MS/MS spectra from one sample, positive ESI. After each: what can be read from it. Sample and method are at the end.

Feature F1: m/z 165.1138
very strong (>50%) at m/z 124.0860 [C6H10N3+].
strong (20-50%) at m/z 165.1101.
medium (5-20%) at m/z 83.0568 / 106.0659 [C7H8N+] / 123.0905 [C7H11N2+] / 148.0836.
weak (<5%) at m/z 125.0827 / 147.0895 / 150.1076.
Annotation: Composition C8H13N4+; not identified further. It comes off at 603 s.

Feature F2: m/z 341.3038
very strong (>50%) at m/z 323.2919 [C21H39O2+].
strong (20-50%) at m/z 81.0696 [C6H9+] / 83.0849 [C6H11+] / 121.0995 / 123.1160 [C9H15+] / 147.1172 [C11H15+] / 149.1321 [C11H17+] / 287.2732 [C21H35+] / 305.2812.
medium (5-20%) at m/z 97.0995 / 109.1025 / 133.0995 / 135.1160 [C10H15+] / 324.2946.
Annotation: Likely formula C21H40O3 ([M+H]+, ion C21H41O3+). It comes off at 405 s.
Possible structures for C21H40O3 [M+H]+ (probability): henicosa-12,15-diene-1,2,4-triol, CCCCCC=CCC=CCCCCCCCC(O)CC(O)CO, p=0.27; henicosa-12,15-diene-1,2,3-triol, CCCCCC=CCC=CCCCCCCCCC(O)C(O)CO, p=0.05; none of these, p=0.68

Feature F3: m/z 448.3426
very strong (>50%) at m/z 430.3323 [C27H44NO3+].
medium (5-20%) at m/z 89.0591 / 128.0701 [C6H10NO2+] / 133.0931 / 155.0990 / 161.1294 / 210.0036 / 215.1227 / 428.3168 / 430.1513 / 431.3313 / 432.3339.
weak (<5%) at m/z 277.0997 / 448.3370 [precursor].
Annotation: Composition C27H46NO4+; not identified further. It comes off at 247 s.

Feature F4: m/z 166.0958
very strong (>50%) at m/z 124.0858 [C6H10N3+] / 166.0969 [precursor].
medium (5-20%) at m/z 84.0440 [C4H6NO+] / 125.0698 [C6H9N2O+] / 148.0881.
weak (<5%) at m/z 82.0648 [C5H8N+] / 108.0814 [C7H10N+] / 136.0854 / 147.0919 / 149.0608 / 156.9222.
Annotation: Composition C8H12N3O+; not identified further. It comes off at 615 s.

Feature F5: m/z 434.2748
very strong (>50%) at m/z 177.1633 [C13H21+] / 297.2031 / 357.2282 [C19H33O6+].
strong (20-50%) at m/z 95.0811 / 121.1001 [C9H13+] / 133.0648 [C9H9O+] / 195.1835 / 237.1830 [C15H25O2+].
medium (5-20%) at m/z 79.0544 [C6H7+] / 81.0688 [C6H9+] / 235.2060 [C16H27O+] / 295.2234 / 298.2069 / 377.2348.
Annotation: Likely formula C21H36O8 ([M+NH4]+, ion C21H40NO8+). It comes off at 349 s.
Possible structures for C21H36O8 [M+NH4]+ (probability): [7-acetyloxy-4,4-bis(3-acetyloxypropyl)heptyl] acetate, CC(=O)OCCCC(CCCOC(C)=O)(CCCOC(C)=O)CCCOC(C)=O, p=0.07; [(2S,3S,4R)-2,3,4-triacetyloxytridecyl] acetate, CCCCCCCCCC(OC(C)=O)C(OC(C)=O)C(COC(C)=O)OC(C)=O, p=0.05; none of these, p=0.88

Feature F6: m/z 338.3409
very strong (>50%) at m/z 338.3410 [precursor].
medium (5-20%) at m/z 97.1008 [C7H13+] / 303.3038 [C22H39+] / 321.3148 [C22H41O+].
weak (<5%) at m/z 83.0853 [C6H11+] / 95.0842 / 100.0726 / 109.0997 / 111.1156 [C8H15+] / 121.1003 [C9H13+] / 135.1164 [C10H15+] / 139.1109 [C9H15O+] / 170.1568 / 322.3189.
Annotation: Likely formula C22H43NO ([M+H]+, ion C22H44NO+). It comes off at 504 s.

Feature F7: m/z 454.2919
very strong (>50%) at m/z 313.2729 [C19H37O3+] / 454.2921 [precursor].
strong (20-50%) at m/z 436.2795 [C21H43NO6P+].
medium (5-20%) at m/z 282.2856 / 283.2799 / 314.2727 / 393.2423 / 437.2924.
weak (<5%) at m/z 89.0566 / 133.0816 / 216.0660 / 385.1783 / 451.2195 / 452.2324.
Annotation: Level 3: LPE 16:0 | C21H44NO7P | [M+H]+. Branching and the place of the chain on the backbone are not determined. It comes off at 356 s.

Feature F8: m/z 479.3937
very strong (>50%) at m/z 89.0587 / 133.0858 / 479.3952 [precursor].
strong (20-50%) at m/z 177.1110 / 195.1197 / 197.2264 [C14H29+] / 283.1738 [C12H27O7+].
medium (5-20%) at m/z 83.0847 [C6H11+] / 90.0619 / 97.1018 [C7H13+] / 117.0947 / 134.0881 / 269.2469 / 285.2802.
Annotation: Likely formula C26H54O7 ([M+H]+, ion C26H55O7+). It comes off at 440 s.
Possible structures for C26H54O7 [M+H]+ (probability): 3,6,9,12,15,18-Hexaoxadotriacontan-1-ol, CCCCCCCCCCCCCCOCCOCCOCCOCCOCCOCCO, p=0.47; none of these, p=0.53

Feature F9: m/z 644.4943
very strong (>50%) at m/z 644.4951 [precursor].
strong (20-50%) at m/z 627.4678 [C32H67O11+].
medium (5-20%) at m/z 89.0586 [C4H9O2+] / 133.0843 / 177.1116 [C8H17O4+] / 628.4714.
weak (<5%) at m/z 85.1035 / 97.1012 [C7H13+] / 99.1152 / 131.0712 / 134.0880 / 257.2472 [C16H33O2+] / 301.2770 / 641.3409.
Annotation: Likely formula C32H66O11 ([M+NH4]+, ion C32H70NO11+). It comes off at 397 s.
Possible structures for C32H66O11 [M+NH4]+ (probability): CCCCCCCCCCCCOCCOCCOCCOCCOCCOCCOCCOCCOCCOCCO, p=0.51; none of these, p=0.49

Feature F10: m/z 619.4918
very strong (>50%) at m/z 321.2394 [C18H34NaO3+].
strong (20-50%) at m/z 540.0061.
medium (5-20%) at m/z 245.9388 / 247.9313 / 287.9455 / 289.9420 / 290.9269 / 322.2432 / 331.9529 / 393.9677 / 455.9884 / 475.9952 / 477.9897 / 558.0158.
Annotation: Composition C36H68NaO6+; not identified further. It comes off at 403 s.

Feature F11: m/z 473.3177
very strong (>50%) at m/z 361.1923 [C21H30O3P+] / 417.2551 [C25H38O3P+] / 473.3173 [precursor].
strong (20-50%) at m/z 249.0653 / 305.1286 [C17H22O3P+] / 418.2599.
medium (5-20%) at m/z 250.0704 / 306.1324 / 362.1928.
weak (<5%) at m/z 173.0366 [C7H10O3P+] / 363.1995 / 419.2635 / 471.3250.
Annotation: Likely formula C29H45O3P ([M+H]+, ion C29H46O3P+). It comes off at 503 s.
Possible structures for C29H45O3P [M+H]+ (probability): CC(C)(C)c1ccc(OP(C)(=O)Oc2ccc(C(C)(C)C)cc2C(C)(C)C)c(C(C)(C)C)c1, p=0.25; bis(2,4-ditert-butylphenyl) methyl phosphite, COP(Oc1ccc(C(C)(C)C)cc1C(C)(C)C)Oc1ccc(C(C)(C)C)cc1C(C)(C)C, p=0.14; Cc1cc(C(C)(C)C)c(OP(O)Oc2ccc(C(C)(C)C)cc2C(C)(C)C)c(C(C)(C)C)c1, p=0.11; none of these, p=0.50

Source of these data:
Organism or sample type: Homo sapiens
Mass spectrometer: maXis impact HD
Sample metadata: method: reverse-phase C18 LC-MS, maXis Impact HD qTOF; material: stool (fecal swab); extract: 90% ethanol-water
Title: American Gut Phase 1 - Metabolomics
Keywords: human, stool, fecal, metabolome
Repository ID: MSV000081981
